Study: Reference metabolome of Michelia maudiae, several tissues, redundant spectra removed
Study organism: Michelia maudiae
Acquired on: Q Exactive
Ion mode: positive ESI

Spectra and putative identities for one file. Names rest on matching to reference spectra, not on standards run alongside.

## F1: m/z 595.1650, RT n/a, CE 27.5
- s (over 20%): 325.070 [C18H13O6+], 457.113 [C23H21O10+], 295.060 [C17H11O5+], 337.070 [C19H13O6+], 379.081, 307.060 [C18H11O5+], 409.092, 427.103 [C22H19O9+], 349.071, 121.029 [C7H5O2+], 391.081, 541.134 [C27H25O12+ (3 H2O lost)], 439.102, 321.076 [C19H13O5+], 559.144 [C27H27O13+ (2 H2O lost)], 511.123 [C26H23O11+ (CH8O4 lost)], 481.113 [C25H21O10+], 351.086 [C20H15O6+]
Call: Vicenin 2, C27H30O15, [M+H]+, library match (level 2). SMILES O=c1cc(-c2ccc(O)cc2)oc2c(C3OC(CO)C(O)C(O)C3O)c(O)c(C3OC(CO)C(O)C(O)C3O)c(O)c12 The spectrum does not separate it from 5,7-dihydroxy-3-(4-hydroxyphenyl)-6,8-bis[3,4,5-trihydroxy-6-(hydroxymethyl)oxan-2-yl]chromen-4-one (O=c1c(-c2ccc(O)cc2)coc2c(C3OC(CO)C(O)C(O)C3O)c(O)c(C3OC(CO)C(O)C(O)C3O)c(O)c12). Class: Phenylpropanoids and polyketides / Flavonoids.

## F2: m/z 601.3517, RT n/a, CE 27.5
- s (over 20%): 81.071 [C6H9+], 213.091 [C14H13O2+], 137.132 [C10H17+]
- m (5 to 20%): 119.049 [C8H7O+], 95.086 [C7H11+]
- w (up to 5%): 91.055 [C7H7+], 79.055 [C6H7+], 67.055 [C5H7+]
Call: Ion formula C38H49O6+; adduct and structure open. Likely class: Prenol lipids.

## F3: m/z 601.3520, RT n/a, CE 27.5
- s (over 20%): 81.071 [C6H9+], 137.132 [C10H17+], 329.102 [C18H17O6+]
- m (5 to 20%): 237.091 [C16H13O2+], 283.096 [C17H15O4+], 147.044 [C9H7O2+], 95.086 [C7H11+], 165.055 [C9H9O3+], 79.055 [C6H7+]
- w (up to 5%): 145.065 [C10H9O+], 311.092 [C18H15O5+], 219.080, 67.055
Call: Ion formula C38H49O6+; adduct and structure open. Likely class: Prenol lipids.

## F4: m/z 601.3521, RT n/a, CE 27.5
- s (over 20%): 81.071 [C6H9+], 137.133 [C10H17+], 235.060 [C12H11O5+]
- m (5 to 20%): 311.091 [C18H15O5+], 95.086 [C7H11+], 329.102 [C18H17O6+], 147.044 [C9H7O2+], 447.217 [C28H31O5+], 79.055 [C6H7+]
- w (up to 5%): 217.050 [C12H9O4+], 145.065 [C10H9O+], 67.055, 117.070, 121.029
Call: Ion formula C38H49O6+; adduct and structure open. Likely class: Prenol lipids.

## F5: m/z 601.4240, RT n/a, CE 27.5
- s (over 20%): 221.154 [C14H21O2+], 165.091 [C10H13O2+], 119.086 [C9H11+], 105.070 [C8H9+], 601.425 [precursor], 93.070 [C7H9+], 147.080 [C10H11O+], 145.101 [C11H13+], 91.055 [C7H7+], 133.101 [C10H13+], 81.071 [C6H9+], 107.086 [C8H11+], 95.086 [C7H11+], 157.101 [C12H13+], 203.143 [C14H19O+]
- m (5 to 20%): 123.081 [C8H11O+], 121.101 [C9H13+], 159.117 [C12H15+]
Call: Ion formula C40H57O4+; adduct and structure open. Likely class: Prenol lipids.

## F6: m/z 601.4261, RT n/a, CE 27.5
- s (over 20%): 81.071 [C6H9+], 93.070 [C7H9+], 105.070 [C8H9+], 107.086 [C8H11+], 119.086 [C9H11+], 137.133 [C10H17+], 221.153 [C14H21O2+], 95.086 [C7H11+], 121.101 [C9H13+], 91.055 [C7H7+], 145.101 [C11H13+], 133.101 [C10H13+], 157.101 [C12H13+], 167.107 [C10H15O2+], 159.117 [C12H15+], 135.117 [C10H15+], 601.425 [precursor], 79.055 [C6H7+]
Call: Ion formula C40H57O4+; adduct and structure open. Likely class: Prenol lipids.

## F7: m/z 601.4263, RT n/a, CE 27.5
- s (over 20%): 81.071 [C6H9+], 93.070 [C7H9+], 107.086 [C8H11+], 105.070 [C8H9+], 137.132 [C10H17+], 119.086 [C9H11+], 121.101 [C9H13+], 135.117 [C10H15+], 221.153, 145.101 [C11H13+], 147.044 [C9H7O2+], 91.055 [C7H7+], 95.086 [C7H11+], 601.424 [precursor], 133.101 [C10H13+], 157.101 [C12H13+], 167.107 [C10H15O2+], 79.055 [C6H7+]
Call: Ion formula C40H57O4+; adduct and structure open.

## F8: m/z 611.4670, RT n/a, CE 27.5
- s (over 20%): 611.467 [precursor], 81.071 [C6H9+], 67.055 [C5H7+], 95.086 [C7H11+], 93.070 [C7H9+], 79.055 [C6H7+], 91.055 [C7H7+]
- m (5 to 20%): 131.086 [C10H11+], 105.070 [C8H9+], 119.086 [C9H11+], 335.259 [C21H35O3+], 133.101 [C10H13+], 259.206 [C18H27O+], 121.101 [C9H13+], 107.086 [C8H11+], 55.055 [C4H7+], 147.117 [C11H15+], 135.117 [C10H15+]
Call: Ion formula C39H63O5+; adduct and structure open.

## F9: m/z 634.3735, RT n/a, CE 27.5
- s (over 20%): 81.071 [C6H9+], 137.132 [C10H17+], 135.117 [C10H15+], 107.086 [C8H11+]
- m (5 to 20%): 213.091 [C14H13O2+], 95.086 [C7H11+], 93.070 [C7H9+], 79.055 [C6H7+], 119.049 [C8H7O+]
- w (up to 5%): 91.055 [C7H7+], 67.055, 463.213, 153.128, 345.100
Call: Ion C38H52NO7+, likely [M+NH4]+ of C38H48O7; structure open. Likely class: Prenol lipids.

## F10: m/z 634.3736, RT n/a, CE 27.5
- s (over 20%): 81.071 [C6H9+], 137.133 [C10H17+], 135.117 [C10H15+], 147.044 [C9H7O2+], 107.086 [C8H11+]
- m (5 to 20%): 299.164 [C19H23O3+], 95.086 [C7H11+], 93.070 [C7H9+], 119.049 [C8H7O+], 79.055 [C6H7+], 91.055 [C7H7+], 213.091 [C14H13O2+]
- w (up to 5%): 67.055, 153.127
Call: Ion C38H52NO7+, likely [M+NH4]+ of C38H48O7; structure open. Likely class: Prenol lipids.

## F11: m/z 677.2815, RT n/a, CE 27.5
- s (over 20%): 627.245 [C34H35N4O8+ (CH6O2 lost)], 512.203 [C26H30N3O8+], 138.091 [C8H12NO+], 474.165 [C26H24N3O6+], 166.086 [C9H12NO2+], 524.203 [C27H30N3O8+], 506.191 [C27H28N3O7+], 462.166 [C25H24N3O6+], 659.268, 110.097 [C7H12N+], 494.192 [C26H28N3O7+], 120.081 [C8H10N+], 641.259 [C35H37N4O8+ (2 H2O lost)], 645.255 [C34H37N4O9+ (CH4O lost)], 96.081 [C6H10N+], 444.155 [C25H22N3O5+], 480.176 [C25H26N3O7+], 446.171 [C25H24N3O5+]
Call: Ion C35H41N4O10+, likely [M+H]+ of C35H40N4O10; structure open. Likely class: Tetrapyrroles and derivatives.

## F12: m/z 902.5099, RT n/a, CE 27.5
- s (over 20%): 543.368 [C33H51O6+], 335.258 [C21H35O3+], 283.154 [C15H23O5+], 227.128 [C12H19O4+], 163.112 [C11H15O+], 95.086 [C7H11+], 93.070 [C7H9+], 135.117 [C10H15+], 81.071 [C6H9+], 67.055 [C5H7+], 79.055 [C6H7+], 107.086 [C8H11+]
- m (5 to 20%): 145.101 [C11H13+], 121.101 [C9H13+], 91.055 [C7H7+], 109.102 [C8H13+], 119.086 [C9H11+], 69.071 [C5H9+]
Call: Ion C45H76NO17+, likely [M+NH4]+ of C45H72O17; structure open.
